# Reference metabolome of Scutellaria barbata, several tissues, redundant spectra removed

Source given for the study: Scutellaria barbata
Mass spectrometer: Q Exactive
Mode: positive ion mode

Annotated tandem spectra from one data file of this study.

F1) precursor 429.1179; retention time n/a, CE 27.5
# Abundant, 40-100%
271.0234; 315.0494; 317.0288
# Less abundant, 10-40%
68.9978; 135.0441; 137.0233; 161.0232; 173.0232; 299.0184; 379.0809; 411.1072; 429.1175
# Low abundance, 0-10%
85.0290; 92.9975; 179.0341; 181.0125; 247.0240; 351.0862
Composition C22H21O9+; not identified further.

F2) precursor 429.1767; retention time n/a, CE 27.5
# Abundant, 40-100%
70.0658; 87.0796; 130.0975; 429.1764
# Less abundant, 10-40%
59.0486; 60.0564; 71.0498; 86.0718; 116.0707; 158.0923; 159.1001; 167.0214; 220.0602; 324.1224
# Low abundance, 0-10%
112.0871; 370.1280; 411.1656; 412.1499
Likely formula C21H24N4O6 ([M+H]+, ion C21H25N4O6+).

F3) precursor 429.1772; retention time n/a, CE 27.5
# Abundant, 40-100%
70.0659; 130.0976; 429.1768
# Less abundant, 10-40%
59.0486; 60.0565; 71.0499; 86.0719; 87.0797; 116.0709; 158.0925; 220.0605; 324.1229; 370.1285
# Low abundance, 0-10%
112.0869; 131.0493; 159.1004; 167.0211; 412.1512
Likely formula C21H24N4O6 ([M+H]+, ion C21H25N4O6+).

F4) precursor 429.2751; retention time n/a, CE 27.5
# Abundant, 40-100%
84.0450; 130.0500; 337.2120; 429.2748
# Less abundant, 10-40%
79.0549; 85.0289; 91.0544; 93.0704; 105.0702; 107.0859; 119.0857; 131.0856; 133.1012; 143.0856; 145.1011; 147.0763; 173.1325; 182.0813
Likely formula C25H36N2O4 ([M+H]+, ion C25H37N2O4+).

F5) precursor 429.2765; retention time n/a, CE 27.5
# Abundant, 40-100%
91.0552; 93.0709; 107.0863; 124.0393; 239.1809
No annotation.

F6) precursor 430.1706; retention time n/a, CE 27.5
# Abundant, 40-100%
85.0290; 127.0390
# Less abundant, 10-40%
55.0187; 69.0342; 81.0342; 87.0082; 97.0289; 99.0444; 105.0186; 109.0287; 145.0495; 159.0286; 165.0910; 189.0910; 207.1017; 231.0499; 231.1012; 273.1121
Level 3: related to the [M+NH4]+ ion of a known compound, Cc1cc(OC2OC(COC(=O)CC(=O)O)C(O)C(O)C2O)c(C(C)C)cc1O, with -H2 (-2.0157 Da). So [M+NH4]+ of C19H24O10. Treat the relationship as a lead only.

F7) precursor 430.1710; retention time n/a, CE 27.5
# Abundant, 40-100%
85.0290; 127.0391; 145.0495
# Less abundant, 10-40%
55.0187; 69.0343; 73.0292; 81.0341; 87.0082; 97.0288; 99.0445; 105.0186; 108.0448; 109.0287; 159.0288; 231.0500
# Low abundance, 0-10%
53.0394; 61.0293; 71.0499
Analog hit: a known compound | Cc1cc(OC2OC(COC(=O)CC(=O)O)C(O)C(O)C2O)c(C(C)C)cc1O | [M+NH4]+ | delta -2.0157 | -H2. So [M+NH4]+ of C19H24O10.

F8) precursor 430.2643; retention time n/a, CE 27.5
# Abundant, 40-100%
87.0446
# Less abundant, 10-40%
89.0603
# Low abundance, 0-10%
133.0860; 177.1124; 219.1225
Likely formula C18H36O10 ([M+NH4]+, ion C18H40NO10+).
Candidates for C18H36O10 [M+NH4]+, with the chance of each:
CC(=O)OCCOCCOCCOCCOCCOCCOCCOCCO (in silico) 19%
OCCOCCOCCOC=COCCOCCOCCOCCOCCO 4%
not listed 77%

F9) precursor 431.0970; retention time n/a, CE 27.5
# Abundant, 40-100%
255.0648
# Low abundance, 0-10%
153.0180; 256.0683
Composition C21H19O10+; not identified further.

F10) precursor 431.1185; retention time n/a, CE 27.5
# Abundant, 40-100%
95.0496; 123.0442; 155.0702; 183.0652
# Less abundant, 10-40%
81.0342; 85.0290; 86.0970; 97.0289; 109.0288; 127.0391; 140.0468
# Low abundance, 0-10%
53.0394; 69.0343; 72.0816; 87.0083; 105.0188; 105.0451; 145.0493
Best formula C18H22O12 as [M+H]+; not identified further.

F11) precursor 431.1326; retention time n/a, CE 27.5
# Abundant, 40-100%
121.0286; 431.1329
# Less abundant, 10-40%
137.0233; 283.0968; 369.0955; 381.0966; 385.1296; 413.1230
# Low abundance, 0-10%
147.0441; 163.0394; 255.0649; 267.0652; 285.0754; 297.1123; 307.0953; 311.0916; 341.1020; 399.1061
Composition C22H23O9+; not identified further.

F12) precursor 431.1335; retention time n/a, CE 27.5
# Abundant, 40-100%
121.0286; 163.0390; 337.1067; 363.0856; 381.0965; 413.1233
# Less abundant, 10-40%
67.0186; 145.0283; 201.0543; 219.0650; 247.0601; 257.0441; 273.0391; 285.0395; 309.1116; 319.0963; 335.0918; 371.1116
Composition C22H23O9+; not identified further.

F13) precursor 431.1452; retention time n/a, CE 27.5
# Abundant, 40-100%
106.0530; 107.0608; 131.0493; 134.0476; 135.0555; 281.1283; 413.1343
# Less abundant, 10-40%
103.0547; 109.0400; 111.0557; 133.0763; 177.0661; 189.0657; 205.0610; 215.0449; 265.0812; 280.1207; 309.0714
Ion C21H23N2O8+; neutral C21H22N2O8, RDBE 12; structure open.

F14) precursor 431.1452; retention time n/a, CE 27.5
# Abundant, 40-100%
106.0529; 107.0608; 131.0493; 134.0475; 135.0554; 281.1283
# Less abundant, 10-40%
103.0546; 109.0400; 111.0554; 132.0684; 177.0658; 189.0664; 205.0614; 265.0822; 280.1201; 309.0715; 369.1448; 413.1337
C21H23N2O8+ fits the precursor and fragments; [M+H]+ of C21H22N2O8. Structure not assigned.

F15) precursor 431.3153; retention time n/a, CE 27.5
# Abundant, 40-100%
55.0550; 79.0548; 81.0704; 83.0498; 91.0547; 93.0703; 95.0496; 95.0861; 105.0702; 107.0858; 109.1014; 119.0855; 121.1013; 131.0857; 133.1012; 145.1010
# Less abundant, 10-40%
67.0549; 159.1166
Likely formula C27H42O4 ([M+H]+, ion C27H43O4+).

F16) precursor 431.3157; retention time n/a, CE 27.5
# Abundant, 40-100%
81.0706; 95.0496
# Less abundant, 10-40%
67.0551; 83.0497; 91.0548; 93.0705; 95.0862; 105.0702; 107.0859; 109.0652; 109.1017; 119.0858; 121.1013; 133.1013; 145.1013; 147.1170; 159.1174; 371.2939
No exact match. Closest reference: Methyl glycyrrhetinate, COC(=O)C1(C)CCC2(C)CCC3(C)C(=CC(=O)C4C5(C)CCC(O)C(C)(C)C5CCC43C)C2C1 ([M+H]+ 485.3625), shifted by -54.0470 (-C4H6). Likely C27H42O4, observed as [M+H]+. Treat the relationship as a lead only.

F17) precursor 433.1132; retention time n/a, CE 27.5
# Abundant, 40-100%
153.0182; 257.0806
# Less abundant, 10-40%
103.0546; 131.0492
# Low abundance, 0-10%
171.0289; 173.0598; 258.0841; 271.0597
Composition C21H21O10+; not identified further. Class: Flavonoids.

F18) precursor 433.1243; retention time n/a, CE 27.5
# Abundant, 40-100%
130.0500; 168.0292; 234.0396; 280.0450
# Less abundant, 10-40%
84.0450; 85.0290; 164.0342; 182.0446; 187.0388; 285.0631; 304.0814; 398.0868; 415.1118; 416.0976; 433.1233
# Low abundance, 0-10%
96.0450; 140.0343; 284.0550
Ion formula probably C20H21N2O9+.

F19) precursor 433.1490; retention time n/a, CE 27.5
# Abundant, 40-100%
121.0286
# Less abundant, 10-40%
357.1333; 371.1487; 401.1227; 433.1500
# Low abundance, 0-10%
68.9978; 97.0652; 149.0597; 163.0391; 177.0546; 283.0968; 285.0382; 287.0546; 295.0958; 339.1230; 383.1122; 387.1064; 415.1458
Composition C22H25O9+; not identified further.

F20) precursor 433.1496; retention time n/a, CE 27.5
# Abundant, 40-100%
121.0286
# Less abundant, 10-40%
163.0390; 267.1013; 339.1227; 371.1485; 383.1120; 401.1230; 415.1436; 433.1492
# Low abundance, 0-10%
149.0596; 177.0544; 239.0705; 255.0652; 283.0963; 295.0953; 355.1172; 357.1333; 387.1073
Composition C22H25O9+; not identified further.

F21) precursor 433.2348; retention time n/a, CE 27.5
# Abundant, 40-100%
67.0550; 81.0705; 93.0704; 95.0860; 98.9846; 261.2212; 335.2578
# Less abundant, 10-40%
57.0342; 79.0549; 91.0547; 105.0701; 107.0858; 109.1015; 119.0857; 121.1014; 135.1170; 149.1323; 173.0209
Likely formula C21H37O7P ([M+H]+, ion C21H38O7P+).

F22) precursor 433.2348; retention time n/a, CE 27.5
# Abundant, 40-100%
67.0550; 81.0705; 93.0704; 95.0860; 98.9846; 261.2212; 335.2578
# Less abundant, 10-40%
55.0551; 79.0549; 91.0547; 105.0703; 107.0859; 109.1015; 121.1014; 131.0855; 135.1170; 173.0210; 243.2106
Likely formula C21H37O7P ([M+H]+, ion C21H38O7P+). Class: Glycerophospholipids.

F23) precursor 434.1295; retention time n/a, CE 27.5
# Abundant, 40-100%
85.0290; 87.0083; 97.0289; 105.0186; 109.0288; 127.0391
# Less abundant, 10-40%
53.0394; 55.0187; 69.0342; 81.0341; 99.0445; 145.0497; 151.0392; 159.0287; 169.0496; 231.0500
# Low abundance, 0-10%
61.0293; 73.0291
Composition C17H24NO12+; not identified further.

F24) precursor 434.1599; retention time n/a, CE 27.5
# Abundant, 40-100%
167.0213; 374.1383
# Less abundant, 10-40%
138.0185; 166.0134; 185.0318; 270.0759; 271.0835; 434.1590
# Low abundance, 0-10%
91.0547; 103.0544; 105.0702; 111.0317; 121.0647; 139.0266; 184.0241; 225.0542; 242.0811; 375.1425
Ion formula probably C25H24NO6+.

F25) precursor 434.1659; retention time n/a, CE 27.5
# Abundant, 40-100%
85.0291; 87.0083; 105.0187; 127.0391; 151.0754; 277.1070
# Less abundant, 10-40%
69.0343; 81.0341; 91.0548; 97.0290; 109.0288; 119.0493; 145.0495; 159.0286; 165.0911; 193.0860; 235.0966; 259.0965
Likely formula C18H24O11 ([M+NH4]+, ion C18H28NO11+).
Candidates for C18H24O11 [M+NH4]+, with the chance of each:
COc1cc(CCOC2OC(COC(=O)CC(=O)O)C(O)C(O)C2O)ccc1O (in silico) 9%
COc1ccc(CCOC2OC(COC(=O)CC(=O)O)C(O)C(O)C2O)cc1O (in silico) 3%
not listed 88%

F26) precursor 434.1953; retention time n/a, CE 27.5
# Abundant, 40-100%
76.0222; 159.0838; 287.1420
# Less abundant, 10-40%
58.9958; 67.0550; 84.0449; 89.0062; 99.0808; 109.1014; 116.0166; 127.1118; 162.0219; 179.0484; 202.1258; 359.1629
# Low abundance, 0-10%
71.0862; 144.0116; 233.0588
Likely formula C18H31N3O7S ([M+H]+, ion C18H32N3O7S+). Class: Carboxylic acids and derivatives.
Candidates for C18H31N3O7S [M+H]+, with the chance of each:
CCCCCC(=O)CCSCC(NC(=O)CCC(N)C(=O)O)C(=O)NCC(=O)O (in silico) 21%
not listed 79%

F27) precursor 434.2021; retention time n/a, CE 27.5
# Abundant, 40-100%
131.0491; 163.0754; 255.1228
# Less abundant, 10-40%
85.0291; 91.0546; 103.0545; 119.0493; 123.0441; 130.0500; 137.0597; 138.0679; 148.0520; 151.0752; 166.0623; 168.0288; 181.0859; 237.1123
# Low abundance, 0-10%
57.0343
Composition C19H32NO10+; not identified further.

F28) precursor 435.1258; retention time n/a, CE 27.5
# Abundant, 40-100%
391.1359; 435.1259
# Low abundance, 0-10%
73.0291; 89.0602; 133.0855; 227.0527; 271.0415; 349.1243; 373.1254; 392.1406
Likely formula C19H24O10 ([M+Na]+, ion C19H24NaO10+).
Candidates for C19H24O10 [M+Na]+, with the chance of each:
C=CCc1ccc(OC2OC(COC(=O)CC(=O)O)C(O)C(O)C2O)c(OC)c1 45%
not listed 55%

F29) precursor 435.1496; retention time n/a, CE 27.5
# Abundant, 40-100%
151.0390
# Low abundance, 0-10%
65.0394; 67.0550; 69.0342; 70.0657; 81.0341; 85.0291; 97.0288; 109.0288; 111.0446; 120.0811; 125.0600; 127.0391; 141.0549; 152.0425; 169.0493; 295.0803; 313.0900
Likely formula C18H26O12 ([M+H]+, ion C18H27O12+).
Candidates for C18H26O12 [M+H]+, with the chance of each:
COc1cc(C(=O)OCC2OC(OCC(O)C(O)CO)C(O)C(O)C2O)ccc1O (in silico) 24%
not listed 76%
